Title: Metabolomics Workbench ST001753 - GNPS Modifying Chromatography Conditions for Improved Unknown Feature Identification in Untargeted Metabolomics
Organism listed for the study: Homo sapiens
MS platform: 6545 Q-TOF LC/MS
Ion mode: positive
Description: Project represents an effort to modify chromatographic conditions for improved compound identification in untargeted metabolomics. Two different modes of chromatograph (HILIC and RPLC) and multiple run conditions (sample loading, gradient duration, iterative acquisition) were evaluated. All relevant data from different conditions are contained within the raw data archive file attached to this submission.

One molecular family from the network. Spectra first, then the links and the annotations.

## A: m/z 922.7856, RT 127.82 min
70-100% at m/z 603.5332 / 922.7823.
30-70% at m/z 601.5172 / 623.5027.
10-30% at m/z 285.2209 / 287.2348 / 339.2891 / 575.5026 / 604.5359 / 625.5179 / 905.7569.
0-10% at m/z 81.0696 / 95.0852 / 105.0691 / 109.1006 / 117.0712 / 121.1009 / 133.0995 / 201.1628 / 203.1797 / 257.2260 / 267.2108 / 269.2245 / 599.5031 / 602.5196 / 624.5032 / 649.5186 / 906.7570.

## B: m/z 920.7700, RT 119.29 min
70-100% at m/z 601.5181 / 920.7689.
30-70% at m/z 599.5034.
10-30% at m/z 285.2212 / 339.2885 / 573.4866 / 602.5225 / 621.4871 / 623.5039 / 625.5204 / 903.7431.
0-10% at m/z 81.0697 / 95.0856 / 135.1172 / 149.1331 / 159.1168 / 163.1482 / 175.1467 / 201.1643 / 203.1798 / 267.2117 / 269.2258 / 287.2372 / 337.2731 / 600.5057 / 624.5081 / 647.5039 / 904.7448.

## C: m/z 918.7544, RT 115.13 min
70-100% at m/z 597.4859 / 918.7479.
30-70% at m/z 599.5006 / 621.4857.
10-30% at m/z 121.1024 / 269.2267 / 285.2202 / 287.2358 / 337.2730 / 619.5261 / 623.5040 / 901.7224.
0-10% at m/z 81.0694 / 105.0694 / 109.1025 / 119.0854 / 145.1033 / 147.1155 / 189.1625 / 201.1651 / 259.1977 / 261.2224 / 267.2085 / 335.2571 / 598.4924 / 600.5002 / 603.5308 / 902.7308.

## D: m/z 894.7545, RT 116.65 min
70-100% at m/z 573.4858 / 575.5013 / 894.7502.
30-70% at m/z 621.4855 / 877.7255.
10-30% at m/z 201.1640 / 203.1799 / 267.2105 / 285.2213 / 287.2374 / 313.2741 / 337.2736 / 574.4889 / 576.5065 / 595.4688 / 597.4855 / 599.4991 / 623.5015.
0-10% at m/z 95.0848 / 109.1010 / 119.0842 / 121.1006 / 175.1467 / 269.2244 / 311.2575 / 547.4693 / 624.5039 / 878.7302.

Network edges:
D to B: +26.0155, +C2H2
D to A: +28.0311, +C2H4
D to C: +23.9999, +C2

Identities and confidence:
D: triacylglycerol; TG 54:7; C57H96O6; [M+NH4]+. Only the total of carbons and double bonds is known.
B: Fragments: 621.4871 C41H65O4+, 601.5181 C39H69O4+, 599.5034 C39H67O4+. triacylglycerol; TG 56:8; C59H98O6; [M+NH4]+.
A: Lipid: TG 56:7 (C59H100O6, [M+NH4]+).
C: Level 3: TG 56:9 | C59H96O6 | [M+NH4]+.
